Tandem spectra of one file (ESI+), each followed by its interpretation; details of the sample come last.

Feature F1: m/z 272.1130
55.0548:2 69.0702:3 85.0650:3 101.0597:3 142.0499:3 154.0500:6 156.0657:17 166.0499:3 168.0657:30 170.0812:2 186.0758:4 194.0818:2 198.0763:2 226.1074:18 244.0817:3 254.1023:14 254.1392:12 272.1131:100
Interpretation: Peaks explained: 254.1023 C12H16NO5+, 226.1074 C11H16NO4+, 168.0657 C8H10NO3+, 156.0657 C7H10NO3+. C12H18NO6+; most likely C12H17NO6 as [M+H]+. No structure assigned. tR 0.8 min.
Possible structures for C12H17NO6 [M+H]+ (probability): CC(C)C(NC=C1C(=O)OC(C)(C)OC1=O)C(=O)O, p=0.11; COC1=C(N2C(=O)CCC2O)CC(O)(CO)CC1=O (in silico), p=0.04; not listed, p=0.85

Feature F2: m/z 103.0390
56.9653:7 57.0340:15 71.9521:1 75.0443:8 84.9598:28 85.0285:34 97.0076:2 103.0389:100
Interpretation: Assigned ions: 85.0285 C4H5O2+, 75.0443 C3H7O2+, 57.0340 C3H5O+. C4H7O3+; most likely C4H6O3 as [M+H]+. No structure assigned. tR 0.1 min.
Possible structures for C4H6O3 [M+H]+ (probability): Acetoacetic acid, CC(=O)CC(=O)O, p=0.07; O=C1CC(O)CO1, p=0.06; 3,4-dihydroxybut-3-en-2-one, CC(=O)C(O)=CO, p=0.05; not listed, p=0.82

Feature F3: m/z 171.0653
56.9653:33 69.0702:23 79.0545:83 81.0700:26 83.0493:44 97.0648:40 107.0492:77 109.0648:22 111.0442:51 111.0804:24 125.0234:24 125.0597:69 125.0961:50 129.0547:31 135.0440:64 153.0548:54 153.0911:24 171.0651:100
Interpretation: C8H11O4+; most likely C8H10O4 as [M+H]+. No structure assigned. tR 0.9 min.

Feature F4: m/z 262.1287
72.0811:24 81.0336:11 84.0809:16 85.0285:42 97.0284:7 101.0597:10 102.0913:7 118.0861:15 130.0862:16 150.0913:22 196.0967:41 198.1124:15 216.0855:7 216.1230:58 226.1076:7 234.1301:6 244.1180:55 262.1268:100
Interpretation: Peaks explained: 244.1180 C11H18NO5+, 216.1230 C10H18NO4+, 196.0967 C10H14NO3+, 150.0913 C9H12NO+, 85.0285 C4H5O2+, 72.0811 C4H10N+. acylcarnitine; CAR 4:1;O2; C11H19NO6; [M+H]+. Only the carbons, unsaturation and extra oxygens of the chain are known. tR 0.4 min.

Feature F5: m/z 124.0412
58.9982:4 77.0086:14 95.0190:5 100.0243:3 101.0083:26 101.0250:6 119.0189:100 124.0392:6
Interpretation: No annotation. tR 0.3 min.

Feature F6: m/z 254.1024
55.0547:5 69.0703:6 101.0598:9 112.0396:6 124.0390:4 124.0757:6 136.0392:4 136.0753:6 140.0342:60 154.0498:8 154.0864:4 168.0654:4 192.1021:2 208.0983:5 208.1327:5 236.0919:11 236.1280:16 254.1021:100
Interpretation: Assigned ions: 236.0919 C12H14NO4+, 140.0342 C6H6NO3+, 101.0598 C5H9O2+. The ion is C12H16NO5+. tR 0.8 min.

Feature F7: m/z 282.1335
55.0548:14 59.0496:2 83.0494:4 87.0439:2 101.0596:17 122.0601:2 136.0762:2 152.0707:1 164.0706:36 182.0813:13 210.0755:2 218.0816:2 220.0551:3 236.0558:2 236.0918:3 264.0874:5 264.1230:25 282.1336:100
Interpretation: Main product ions: 264.1230 C14H18NO4+, 182.0813 C9H12NO3+, 164.0706 C9H10NO2+, 101.0596 C5H9O2+, 83.0494 C5H7O+, 55.0548 C4H7+. Ion formula probably C14H20NO5+. tR 0.8 min.

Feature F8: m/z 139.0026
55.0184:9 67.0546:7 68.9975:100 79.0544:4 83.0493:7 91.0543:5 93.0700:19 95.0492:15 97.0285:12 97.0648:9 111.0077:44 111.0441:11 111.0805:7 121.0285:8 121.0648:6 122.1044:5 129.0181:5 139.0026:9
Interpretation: Assigned ions: 111.0077 C5H3O3+, 68.9975 C3HO2+, 55.0184 C3H3O+. The ion is C6H3O4+. tR 0.6 min.
Possible structures for C6H4O5 [M+H-H2O]+ (probability): 4-hydroxy-6-oxopyran-3-carboxylic acid, O=C(O)c1coc(=O)cc1O, p=0.14; 2-hydroxy-6-oxopyran-4-carboxylic acid, O=C(O)c1cc(O)oc(=O)c1, p=0.09; 4-hydroxy-6-oxopyran-2-carboxylic acid, O=C(O)c1cc(O)cc(=O)o1, p=0.08; not listed, p=0.69

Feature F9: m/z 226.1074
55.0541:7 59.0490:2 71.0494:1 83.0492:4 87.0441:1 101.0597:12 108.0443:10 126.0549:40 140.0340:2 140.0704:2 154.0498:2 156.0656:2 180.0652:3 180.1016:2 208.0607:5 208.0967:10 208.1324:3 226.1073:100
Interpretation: Main product ions: 126.0549 C6H8NO2+, 101.0597 C5H9O2+. The ion is C11H16NO4+. tR 0.5 min.

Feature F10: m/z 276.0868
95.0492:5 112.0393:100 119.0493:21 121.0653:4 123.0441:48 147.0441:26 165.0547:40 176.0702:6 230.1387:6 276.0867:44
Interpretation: The ion is C14H14NO5+. tR 0.7 min.

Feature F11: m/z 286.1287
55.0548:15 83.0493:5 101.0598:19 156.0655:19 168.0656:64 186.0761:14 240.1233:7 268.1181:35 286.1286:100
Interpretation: Fragment formulas: 268.1181 C13H18NO5+, 186.0761 C8H12NO4+, 168.0656 C8H10NO3+, 156.0655 C7H10NO3+, 101.0598 C5H9O2+, 55.0548 C4H7+. C13H20NO6+; most likely C13H19NO6 as [M+H]+. No structure assigned. tR 0.8 min.

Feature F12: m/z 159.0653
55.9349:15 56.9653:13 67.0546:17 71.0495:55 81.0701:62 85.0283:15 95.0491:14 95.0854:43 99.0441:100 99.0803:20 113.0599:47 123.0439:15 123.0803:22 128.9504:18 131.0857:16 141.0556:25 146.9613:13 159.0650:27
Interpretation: Fragment formulas: 141.0556 C7H9O3+, 113.0599 C6H9O2+, 99.0441 C5H7O2+, 81.0701 C6H9+, 71.0495 C4H7O+, 67.0546 C5H7+. The ion is C7H11O4+. tR 0.8 min.

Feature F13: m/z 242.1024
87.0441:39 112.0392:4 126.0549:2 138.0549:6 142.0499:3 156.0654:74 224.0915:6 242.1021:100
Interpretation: The ion is C11H16NO5+. tR 0.4 min.

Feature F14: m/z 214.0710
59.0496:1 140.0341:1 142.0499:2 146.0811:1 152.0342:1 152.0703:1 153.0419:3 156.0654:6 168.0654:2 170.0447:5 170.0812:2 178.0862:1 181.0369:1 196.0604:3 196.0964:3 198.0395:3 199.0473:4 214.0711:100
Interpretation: Fragments: 198.0395 C8H8NO5+, 196.0604 C9H10NO4+, 170.0447 C7H8NO4+, 156.0654 C7H10NO3+. The ion is C9H12NO5+. tR 0.4 min.

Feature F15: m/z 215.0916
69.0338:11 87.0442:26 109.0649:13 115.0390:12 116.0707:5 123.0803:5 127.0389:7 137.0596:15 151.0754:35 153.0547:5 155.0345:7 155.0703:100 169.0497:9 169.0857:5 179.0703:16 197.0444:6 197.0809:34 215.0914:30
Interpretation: Assigned ions: 197.0809 C10H13O4+, 155.0703 C8H11O3+, 151.0754 C9H11O2+. The ion is C10H15O5+. tR 0.6 min.

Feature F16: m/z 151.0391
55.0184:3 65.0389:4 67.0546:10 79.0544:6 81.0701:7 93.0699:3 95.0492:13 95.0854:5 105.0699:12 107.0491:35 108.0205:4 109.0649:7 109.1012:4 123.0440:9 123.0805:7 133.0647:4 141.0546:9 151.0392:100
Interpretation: Fragment formulas: 123.0440 C7H7O2+, 107.0491 C7H7O+, 95.0492 C6H7O+, 79.0544 C6H7+, 67.0546 C5H7+, 65.0389 C5H5+. The ion is C8H7O3+. tR 0.8 min.

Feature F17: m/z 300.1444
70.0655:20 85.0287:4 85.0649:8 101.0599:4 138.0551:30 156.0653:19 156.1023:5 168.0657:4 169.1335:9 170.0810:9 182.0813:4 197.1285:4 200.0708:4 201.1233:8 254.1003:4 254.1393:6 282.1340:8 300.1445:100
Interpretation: Main product ions: 170.0810 C8H12NO3+, 156.0653 C7H10NO3+, 138.0551 C7H8NO2+, 70.0655 C4H8N+. Ion formula probably C14H22NO6+. tR 0.9 min.

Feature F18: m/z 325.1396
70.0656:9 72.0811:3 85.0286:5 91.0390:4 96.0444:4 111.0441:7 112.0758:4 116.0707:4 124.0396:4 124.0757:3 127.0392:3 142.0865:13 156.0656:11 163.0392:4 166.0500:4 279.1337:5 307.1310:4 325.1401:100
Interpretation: Assigned ions: 279.1337 C14H19N2O4+, 156.0656 C7H10NO3+, 142.0865 C7H12NO2+, 111.0441 C6H7O2+, 85.0286 C4H5O2+, 70.0656 C4H8N+. C15H21N2O6+; most likely C15H20N2O6 as [M+H]+. No structure assigned. tR 0.7 min.

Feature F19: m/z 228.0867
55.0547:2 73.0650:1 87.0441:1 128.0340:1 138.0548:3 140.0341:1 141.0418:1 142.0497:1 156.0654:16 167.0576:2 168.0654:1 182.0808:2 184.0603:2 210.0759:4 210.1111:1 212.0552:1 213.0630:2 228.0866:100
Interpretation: Assigned ions: 210.0759 C10H12NO4+, 156.0654 C7H10NO3+. C10H14NO5+; most likely C10H13NO5 as [M+H]+. No structure assigned. tR 0.4 min.

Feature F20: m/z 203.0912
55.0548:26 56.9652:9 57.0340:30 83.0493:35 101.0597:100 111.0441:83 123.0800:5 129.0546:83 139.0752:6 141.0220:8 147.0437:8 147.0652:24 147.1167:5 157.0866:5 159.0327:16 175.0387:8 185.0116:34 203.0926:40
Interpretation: Peaks explained: 129.0546 C6H9O3+, 111.0441 C6H7O2+, 101.0597 C5H9O2+, 83.0493 C5H7O+, 57.0340 C3H5O+, 55.0548 C4H7+. The ion is C9H15O5+. tR 0.8 min.
Possible structures (probability): 6-(2,3-dihydroxypropoxy)-6-oxohexanoic acid, O=C(O)CCCCC(=O)OCC(O)CO as [M+H-H2O]+, p=0.09; 6-(oxiran-2-ylmethoxy)-6-oxohexanoic acid, O=C(O)CCCCC(=O)OCC1CO1 as [M+H]+, p=0.03; O=C1CCCCC(=O)OCC(O)CO1 as [M+H]+ (in silico), p=0.03; not listed, p=0.85

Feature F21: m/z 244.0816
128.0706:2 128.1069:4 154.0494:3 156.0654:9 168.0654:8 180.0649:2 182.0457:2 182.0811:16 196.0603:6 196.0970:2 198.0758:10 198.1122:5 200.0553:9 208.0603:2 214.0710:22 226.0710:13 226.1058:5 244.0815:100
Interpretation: Fragments: 226.0710 C10H12NO5+, 214.0710 C9H12NO5+, 200.0553 C8H10NO5+, 198.0758 C9H12NO4+, 182.0811 C9H12NO3+, 156.0654 C7H10NO3+. The ion is C10H14NO6+. tR 0.4 min.

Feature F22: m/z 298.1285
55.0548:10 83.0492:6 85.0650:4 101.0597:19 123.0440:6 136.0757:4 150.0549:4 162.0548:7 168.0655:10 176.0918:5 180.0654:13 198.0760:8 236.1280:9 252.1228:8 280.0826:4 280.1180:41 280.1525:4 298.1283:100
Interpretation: Fragment formulas: 280.1180 C14H18NO5+, 180.0654 C9H10NO3+, 168.0655 C8H10NO3+, 101.0597 C5H9O2+. The ion is C14H20NO6+. tR 0.5 min.

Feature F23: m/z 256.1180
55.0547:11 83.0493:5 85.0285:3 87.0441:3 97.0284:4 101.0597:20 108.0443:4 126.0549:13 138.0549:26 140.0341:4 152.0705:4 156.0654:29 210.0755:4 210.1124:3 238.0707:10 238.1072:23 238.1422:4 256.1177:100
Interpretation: Peaks explained: 156.0654 C7H10NO3+, 138.0549 C7H8NO2+. The ion is C12H18NO5+. tR 0.4 min.

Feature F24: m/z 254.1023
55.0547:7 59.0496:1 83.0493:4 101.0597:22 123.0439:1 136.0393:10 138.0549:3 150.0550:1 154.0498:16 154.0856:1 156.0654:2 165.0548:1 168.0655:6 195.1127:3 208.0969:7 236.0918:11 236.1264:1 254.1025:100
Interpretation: Fragments: 236.0918 C12H14NO4+, 208.0969 C11H14NO3+, 154.0498 C7H8NO3+, 136.0393 C7H6NO2+, 101.0597 C5H9O2+, 55.0547 C4H7+. The ion is C12H16NO5+. tR 0.4 min.

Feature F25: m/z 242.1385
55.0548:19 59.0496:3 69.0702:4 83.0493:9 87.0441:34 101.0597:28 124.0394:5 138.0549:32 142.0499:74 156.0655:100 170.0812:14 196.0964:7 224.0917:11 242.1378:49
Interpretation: Assigned ions: 156.0655 C7H10NO3+, 142.0499 C6H8NO3+, 138.0549 C7H8NO2+, 101.0597 C5H9O2+, 87.0441 C4H7O2+, 55.0548 C4H7+. The ion is C12H20NO4+. tR 0.6 min.

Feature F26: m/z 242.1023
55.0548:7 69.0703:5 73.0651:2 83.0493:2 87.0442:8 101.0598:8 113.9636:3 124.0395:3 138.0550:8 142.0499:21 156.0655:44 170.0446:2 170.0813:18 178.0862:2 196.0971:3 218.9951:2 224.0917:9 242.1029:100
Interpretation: Assigned ions: 224.0917 C11H14NO4+, 170.0813 C8H12NO3+, 156.0655 C7H10NO3+, 142.0499 C6H8NO3+, 138.0550 C7H8NO2+, 87.0442 C4H7O2+. The ion is C11H16NO5+. tR 0.8 min.

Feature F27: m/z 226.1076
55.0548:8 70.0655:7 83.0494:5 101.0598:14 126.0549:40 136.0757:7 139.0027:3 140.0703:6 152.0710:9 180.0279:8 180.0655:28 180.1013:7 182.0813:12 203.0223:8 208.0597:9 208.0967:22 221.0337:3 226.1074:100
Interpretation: Peaks explained: 208.0967 C11H14NO3+, 182.0813 C9H12NO3+, 180.0655 C9H10NO3+, 152.0710 C8H10NO2+, 126.0549 C6H8NO2+, 101.0598 C5H9O2+. The ion is C11H16NO4+. tR 0.9 min.

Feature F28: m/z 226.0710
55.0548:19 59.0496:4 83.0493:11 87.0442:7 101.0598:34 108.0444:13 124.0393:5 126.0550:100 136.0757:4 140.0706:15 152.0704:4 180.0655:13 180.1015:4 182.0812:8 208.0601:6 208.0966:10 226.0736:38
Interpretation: Main product ions: 180.0655 C9H10NO3+, 140.0706 C7H10NO2+, 126.0550 C6H8NO2+, 108.0444 C6H6NO+, 101.0598 C5H9O2+, 55.0548 C4H7+. C10H12NO5+; most likely C10H11NO5 as [M+H]+. No structure assigned. tR 0.6 min.

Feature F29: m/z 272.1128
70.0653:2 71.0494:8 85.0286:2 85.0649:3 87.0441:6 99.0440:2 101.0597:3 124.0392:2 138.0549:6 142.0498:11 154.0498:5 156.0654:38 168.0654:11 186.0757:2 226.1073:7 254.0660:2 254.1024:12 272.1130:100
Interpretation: Fragments: 254.1024 C12H16NO5+, 156.0654 C7H10NO3+, 142.0498 C6H8NO3+. The ion is C12H18NO6+. tR 0.5 min.

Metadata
Source given for the study: environmental samples
Mass spectrometer: Q Exactive
Method: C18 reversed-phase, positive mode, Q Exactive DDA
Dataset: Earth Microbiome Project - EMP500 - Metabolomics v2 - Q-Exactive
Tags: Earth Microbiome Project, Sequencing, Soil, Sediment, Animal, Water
